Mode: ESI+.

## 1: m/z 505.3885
"81.0341","100" <C5H5O+>
"505.3887","90" <C31H53O5+ precursor>
"193.1223","60" <C12H17O2+>
"57.0707","47" <C4H9+>
"71.0863","32" <C5H11+>
"95.0860","32" <C7H11+>
"67.0550","32" <C5H7+>
"83.0862","31" <C6H11+>
"81.0705","30" <C6H9+>
"95.0496","26" <C6H7O+>
"91.0548","22" <C7H7+>
"85.1018","19" <C6H13+>
"109.1015","16" <C8H13+>
"79.0549","15" <C6H7+>
"55.0551","15" <C4H7+>
"105.0703","14" <C8H9+>
"119.0858","13" <C9H11+>
"69.0707","12" <C5H9+>
"175.1118","10" <C12H15O+>
"157.1011","9" <C12H13+>
"93.0704","9" <C7H9+>
"129.0700","9" <C10H9+>
Result: The ion is C31H53O5+. Collision energy 27.5.

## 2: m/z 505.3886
"81.0342","100" <C5H5O+>
"505.3890","86" <C31H53O5+ precursor>
"193.1224","59" <C12H17O2+>
"57.0708","48" <C4H9+>
"71.0863","34" <C5H11+>
"95.0860","32" <C7H11+>
"81.0706","32" <C6H9+>
"83.0862","31" <C6H11+>
"67.0551","30" <C5H7+>
"95.0497","26" <C6H7O+>
"91.0548","22" <C7H7+>
"85.1018","18" <C6H13+>
"109.1016","16" <C8H13+>
"79.0549","15" <C6H7+>
"105.0702","15" <C8H9+>
"55.0551","15" <C4H7+>
"69.0707","13" <C5H9+>
"175.1117","12" <C12H15O+>
"129.0701","12" <C10H9+>
"119.0858","11" <C9H11+>
"239.2367","10" <C16H31O+>
"93.0704","10" <C7H9+>
Result: The ion is C31H53O5+. Collision energy 27.5.

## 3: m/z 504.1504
"342.0972","100" <C18H16NO6+>
"298.1074","84" <C17H16NO4+>
"269.0809","42" <C16H13O4+>
"296.0917","42" <C17H14NO4+>
"283.0840","12" <C16H13NO4+•>
"281.0675","9"
"266.0809","9" <C16H12NO3+>
"280.0970","9" <C17H14NO3+>
"237.0778","7"
"250.0862","7" <C16H12NO2+>
"238.0852","5"
"253.0715","5" <C12H13O6+>
"255.0891","5"
"69.0343","5" <C4H5O+>
"282.0751","5"
"85.0291","5" <C4H5O2+>
"254.0577","4"
Result: The ion is C24H26NO11+. Collision energy 27.5.

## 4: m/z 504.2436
"247.1328","100" <C15H19O3+>
"105.0702","36" <C8H9+>
"229.1220","36" <C15H17O2+>
"157.1012","34" <C12H13+>
"183.1170","33" <C14H15+>
"173.1324","32" <C13H17+>
"201.1272","30" <C14H17O+>
"217.1224","30" <C14H17O2+>
"131.0855","29" <C10H11+>
"159.1168","26" <C12H15+>
"187.1114","21" <C13H15O+>
"145.1015","19" <C11H13+>
"143.0853","18" <C11H11+>
"175.1119","17" <C12H15O+>
"168.0935","14" <C13H12+•>
"219.1378","12" <C14H19O2+>
"142.0776","11" <C11H10+•>
"147.1167","11" <C11H15+>
"107.0859","11" <C8H11+>
"211.1117","11" <C15H15O+>
"119.0855","10" <C9H11+>
"265.1430","10" <C15H21O4+>
Result: C23H38NO11+; most likely C23H34O11 as [M+NH4]+. No structure assigned. Collision energy 27.5.

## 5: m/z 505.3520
"67.0550","100" <C5H7+>
"109.1015","70" <C8H13+>
"259.2055","57" <C18H27O+>
"229.1433","45" <C12H21O4+>
"91.0547","39" <C7H7+>
"119.0857","38" <C9H11+>
"105.0702","38" <C8H9+>
"81.0705","33" <C6H9+>
"93.0704","32" <C7H9+>
"147.1167","28" <C11H15+>
"133.1012","27" <C10H13+>
"79.0548","27" <C6H7+>
"333.2420","27" <C21H33O3+>
"241.1950","25" <C18H25+>
"173.1173","23" <C9H17O3+>
"107.0858","21" <C8H11+>
"95.0859","21" <C7H11+>
"161.1324","21" <C12H17+>
"131.0854","15" <C10H11+>
"55.0551","14" <C4H7+>
"121.1013","14" <C9H13+>
"159.1169","14" <C12H15+>
Result: The ion is C30H49O6+. Collision energy 27.5.

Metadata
Species named by the depositors: Liriodendron chinense
Mass spectrometer: Q Exactive
Study: Reference metabolome of Liriodendron chinense, several tissues, redundant spectra removed
